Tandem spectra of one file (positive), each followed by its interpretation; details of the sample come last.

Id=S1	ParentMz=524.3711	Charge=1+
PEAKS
60.0813 [58] [C3H10N+]
86.0966 [191] [C5H12N+]
104.1071 [865] [C5H14NO+]
105.1104 [73]
125.0000 [82] [C2H6O4P+]
184.0735 [999] [C5H15NO4P+]
185.0772 [85]
341.3050 [36]
506.3612 [36]
524.3717 [96] [C26H55NO7P+ (precursor)]
Interpretation: LPC 18:0, C26H54NO7P, [M+H]+; lysophosphatidylcholine by its class-specific fragments. RT 409 s.

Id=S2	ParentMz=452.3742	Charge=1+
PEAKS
60.0813 [178] [C3H10N+]
69.0703 [122] [C5H9+]
81.0702 [39]
85.0286 [999] [C4H5O2+]
86.0967 [75] [C5H12N+]
104.1070 [306] [C5H14NO+]
125.0003 [61]
181.0262 [50]
184.0739 [219] [C9H12O4+•]
201.1415 [34]
261.0615 [41]
280.3008 [62] [C19H38N+ (C8H12O4 lost)]
282.8879 [31]
298.3095 [48] [C19H40NO+ (C8H10O3 lost)]
333.1518 [64]
382.3807 [32]
403.9500 [43]
452.3749 [438] [C27H50NO4+ (precursor)]
Interpretation: Ion formula C27H50NO4+; adduct and structure open. Likely class: Fatty Acyls. Confidence 0.99. RT 411 s.

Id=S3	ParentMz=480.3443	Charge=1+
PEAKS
60.0813 [77] [C3H10N+]
86.0966 [532] [C5H12N+]
104.1071 [999] [C5H14NO+]
125.0001 [319] [C2H6O4P+]
181.0263 [228] [C5H10O5P+]
184.0736 [374] [C5H15NO4P+]
240.1001 [154] [C8H19NO5P+]
339.2911 [75] [C21H39O3+ (C3H12NO3P lost)]
480.3455 [777] [C24H51NO6P+ (precursor)]
Interpretation: Ion C24H51NO6P+, likely [M+H]+ of C24H50NO6P; structure open. Confidence 0.97. RT 411 s.

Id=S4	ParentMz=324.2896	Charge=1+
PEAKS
62.0605 [999] [C2H8NO+]
67.0546 [65] [C5H7+]
69.0703 [39]
81.0701 [107] [C6H9+]
95.0856 [105] [C7H11+]
109.1013 [55] [C8H13+]
293.2112 [75]
306.2800 [37]
307.2631 [35]
324.2900 [142] [C20H38NO2+ (precursor)]
Interpretation: [M+H]+ of NAE 18:2, C20H37NO2. Confidence 0.98. RT 412 s.

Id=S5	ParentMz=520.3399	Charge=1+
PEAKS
60.0813 [41] [C3H10N+]
86.0966 [175] [C5H12N+]
104.1071 [605] [C5H14NO+]
125.0000 [65] [C2H6O4P+]
184.0736 [999] [C5H15NO4P+]
502.3290 [41] [C26H49NO6P+ (H2O lost)]
520.3395 [92] [C26H51NO7P+ (precursor)]
Interpretation: [M+H]+ of LPC 18:2, C26H50NO7P (rule-based lipid annotation). RT 413 s.

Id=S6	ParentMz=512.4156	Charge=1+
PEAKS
89.0599 [999] [C4H9O2+]
133.0860 [579] [C6H13O3+]
177.1124 [137] [C8H17O4+]
215.9868 [31]
327.2016 [213] [C14H31O8+ (C12H27N lost)]
498.0737 [30]
Interpretation: Ion C26H58NO8+, likely [M+NH4]+ of C26H54O8; structure open. Confidence 0.96. RT 414 s.
Structure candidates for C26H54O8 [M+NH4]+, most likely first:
Dodecylheptaglycol, CCCCCCCCCCCCOCCOCCOCCOCCOCCOCCOCCO, p=30%
CCCCCCCCCCC(C)OCCOCCOCCOCCOCCOCCOCCO (in silico), p=5%
other, p=65%

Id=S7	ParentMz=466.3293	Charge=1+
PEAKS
69.0703 [30]
84.0810 [97] [C5H10N+]
155.0106 [67] [C3H8O5P+]
294.3156 [999] [C20H40N+ (C3H9O6P lost)]
295.3190 [96]
312.3261 [438] [C20H42NO+ (C3H7O5P lost)]
313.3295 [34]
392.2933 [61] [C20H43NO4P+ (C3H6O2 lost)]
448.3192 [183] [C23H47NO5P+ (H2O lost)]
466.3302 [200] [C23H49NO6P+ (precursor)]
Interpretation: Ion C23H49NO6P+, likely [M+H]+ of C23H48NO6P; structure open. Likely class: Glycerophospholipids. Confidence 0.96. RT 414 s.

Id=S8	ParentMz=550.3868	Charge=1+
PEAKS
60.0813 [47] [C3H10N+]
86.0966 [173] [C5H12N+]
104.1071 [729] [C5H14NO+]
125.0002 [60] [C2H6O4P+]
184.0736 [999] [C5H15NO4P+]
532.3785 [39]
550.3878 [99] [C28H57NO7P+ (precursor)]
Interpretation: Level 3: LPC 20:1 | C28H56NO7P | [M+H]+. RT 415 s.

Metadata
Sample origin: Mus musculus
Acquired on: Q Exactive
Method: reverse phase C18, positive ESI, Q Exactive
Material: stomach
Extract: methanol-water (1:1)
Project: ABX 3D Mouse Plates 1-16
